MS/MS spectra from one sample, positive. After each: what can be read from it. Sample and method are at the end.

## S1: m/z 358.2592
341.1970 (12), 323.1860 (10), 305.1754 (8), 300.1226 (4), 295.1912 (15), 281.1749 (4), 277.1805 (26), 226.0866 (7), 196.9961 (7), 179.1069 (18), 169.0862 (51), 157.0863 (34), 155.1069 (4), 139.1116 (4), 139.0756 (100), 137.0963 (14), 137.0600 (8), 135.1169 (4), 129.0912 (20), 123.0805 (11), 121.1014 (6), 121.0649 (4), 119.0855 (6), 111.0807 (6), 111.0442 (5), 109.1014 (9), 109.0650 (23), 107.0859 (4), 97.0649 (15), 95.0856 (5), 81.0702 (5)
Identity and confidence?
C19H36NO5+; most likely C19H32O5 as [M+NH4]+. No structure assigned. Retention time: 8.7 min.
Peak assignments: m/z 295.1912 C17H27O4+ loss of C2H9NO; m/z 281.1749 C16H25O4+ loss of C3H11NO; m/z 277.1805 C17H25O3+ loss of C2H11NO2; m/z 179.1069 C11H15O2+; m/z 169.0862 C9H13O3+; m/z 157.0863 C8H13O3+; m/z 155.1069 C9H15O2+; m/z 139.1116 C9H15O+; m/z 139.0756 C8H11O2+; m/z 137.0963 C9H13O+; m/z 137.0600 C8H9O2+; m/z 135.1169 C10H15+; m/z 129.0912 C7H13O2+; m/z 121.0649 C8H9O+; m/z 119.0855 C9H11+; m/z 111.0807 C7H11O+; m/z 111.0442 C6H7O2+; m/z 109.1014 C8H13+; m/z 109.0650 C7H9O+; m/z 107.0859 C8H11+; m/z 97.0649 C6H9O+; m/z 95.0856 C7H11+; m/z 81.0702 C6H9+

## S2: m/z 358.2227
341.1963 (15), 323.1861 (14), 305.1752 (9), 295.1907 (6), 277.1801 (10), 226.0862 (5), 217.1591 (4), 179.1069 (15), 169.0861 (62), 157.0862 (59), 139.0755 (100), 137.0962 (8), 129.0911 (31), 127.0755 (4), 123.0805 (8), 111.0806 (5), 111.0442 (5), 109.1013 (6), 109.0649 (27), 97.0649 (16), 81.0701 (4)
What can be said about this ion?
C18H32NO6+; most likely C18H28O6 as [M+NH4]+. No structure assigned. Retention time: 8.7 min.
Peak assignments: m/z 341.1963 C18H29O6+ loss of NH3; m/z 323.1861 C18H27O5+ loss of H2O + NH3; m/z 305.1752 C18H25O4+ loss of 2 H2O + NH3; m/z 295.1907 C17H27O4+ loss of CH5NO2; m/z 277.1801 C17H25O3+ loss of CH7NO3; m/z 217.1591 C15H21O+; m/z 179.1069 C11H15O2+; m/z 169.0861 C9H13O3+; m/z 157.0862 C8H13O3+; m/z 139.0755 C8H11O2+; m/z 137.0962 C9H13O+; m/z 129.0911 C7H13O2+; m/z 127.0755 C7H11O2+; m/z 111.0806 C7H11O+; m/z 111.0442 C6H7O2+; m/z 109.1013 C8H13+; m/z 109.0649 C7H9O+; m/z 97.0649 C6H9O+; m/z 81.0701 C6H9+

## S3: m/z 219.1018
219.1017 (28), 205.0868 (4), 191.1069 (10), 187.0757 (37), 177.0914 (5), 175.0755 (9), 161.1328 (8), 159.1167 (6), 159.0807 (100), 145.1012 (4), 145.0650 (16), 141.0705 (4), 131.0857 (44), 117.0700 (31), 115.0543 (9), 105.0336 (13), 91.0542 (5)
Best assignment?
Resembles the [M+H-2H2O]+ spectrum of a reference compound (COC(=O)C1=CC(O)C23OC1CC2(C)CCC(C(C)C)O3, m/z 261.1485); the precursor differs by -C3H6. That gives C13H15O3+. The formula is firmer than the structure. Retention time: 8.8 min.
Peak assignments: m/z 219.1017 C13H15O3+ (precursor); m/z 205.0868 C12H13O3+ loss of CH2; m/z 191.1069 C12H15O2+ loss of CO; m/z 187.0757 C12H11O2+ loss of CH4O; m/z 177.0914 C11H13O2+ loss of C2H2O; m/z 159.0807 C11H11O+ loss of C2H4O2; m/z 145.1012 C11H13+ loss of C2H2O3; m/z 145.0650 C10H9O+ loss of C3H6O2; m/z 141.0705 C11H9+ loss of C2H6O3; m/z 131.0857 C10H11+ loss of C3H4O3; m/z 117.0700 C9H9+; m/z 115.0543 C9H7+; m/z 105.0336 C7H5O+; m/z 91.0542 C7H7+

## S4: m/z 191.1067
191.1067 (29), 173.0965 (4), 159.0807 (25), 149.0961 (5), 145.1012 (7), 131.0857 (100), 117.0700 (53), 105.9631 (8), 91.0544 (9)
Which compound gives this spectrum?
Composition C12H15O2+; not identified further. Retention time: 8.8 min.
Peak assignments: m/z 191.1067 C12H15O2+ (precursor); m/z 173.0965 C12H13O+ loss of H2O; m/z 159.0807 C11H11O+ loss of CH4O; m/z 149.0961 C10H13O+ loss of C2H2O; m/z 145.1012 C11H13+ loss of CH2O2; m/z 131.0857 C10H11+ loss of C2H4O2; m/z 117.0700 C9H9+ loss of C3H6O2; m/z 91.0544 C7H7+

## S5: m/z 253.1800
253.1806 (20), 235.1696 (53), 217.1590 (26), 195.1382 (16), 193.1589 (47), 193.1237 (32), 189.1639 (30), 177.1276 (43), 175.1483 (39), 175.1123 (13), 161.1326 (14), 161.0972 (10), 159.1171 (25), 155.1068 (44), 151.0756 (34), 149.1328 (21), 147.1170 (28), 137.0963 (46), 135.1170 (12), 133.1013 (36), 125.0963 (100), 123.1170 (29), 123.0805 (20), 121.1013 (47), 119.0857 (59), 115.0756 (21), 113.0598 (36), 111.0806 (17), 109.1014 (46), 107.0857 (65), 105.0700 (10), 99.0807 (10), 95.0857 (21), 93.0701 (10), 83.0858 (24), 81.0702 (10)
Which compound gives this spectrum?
Composition C15H25O3+; not identified further. Retention time: 8.8 min.
Peak assignments: m/z 253.1806 C15H25O3+ (precursor); m/z 235.1696 C15H23O2+ loss of H2O; m/z 217.1590 C15H21O+ loss of 2 H2O; m/z 195.1382 C12H19O2+ loss of C3H6O; m/z 193.1589 C13H21O+ loss of C2H4O2; m/z 189.1639 C14H21+ loss of CH2O2 + H2O; m/z 177.1276 C12H17O+ loss of C3H8O2; m/z 175.1483 C13H19+ loss of C2H6O3; m/z 175.1123 C12H15O+ loss of C3H10O2; m/z 161.1326 C12H17+ loss of C3H8O3; m/z 159.1171 C12H15+ loss of C3H10O3; m/z 155.1068 C9H15O2+ loss of C6H10O; m/z 151.0756 C9H11O2+; m/z 149.1328 C11H17+; m/z 147.1170 C11H15+; m/z 137.0963 C9H13O+; m/z 135.1170 C10H15+; m/z 125.0963 C8H13O+; m/z 123.1170 C9H15+; m/z 119.0857 C9H11+; m/z 115.0756 C6H11O2+; m/z 113.0598 C6H9O2+; m/z 111.0806 C7H11O+; m/z 109.1014 C8H13+; m/z 107.0857 C8H11+; m/z 105.0700 C8H9+; m/z 99.0807 C6H11O+; m/z 95.0857 C7H11+; m/z 93.0701 C7H9+; m/z 83.0858 C6H11+; m/z 81.0702 C6H9+

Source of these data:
Source: Pseudo-nitzschia cuspidata
Mass spectrometer: Q Exactive
Study design: Cultures of the diatom Pseudo-nitzschia cuspidata treated with jasmonic acid were analysed by LC-MS on a Q Exactive, alongside domoic acid and related standards, blanks and QC runs.
Run details: method: Q Exactive; treatment: jasmonic acid
Study: 220420 PcuspJA EnvMetabOrbi
MassIVE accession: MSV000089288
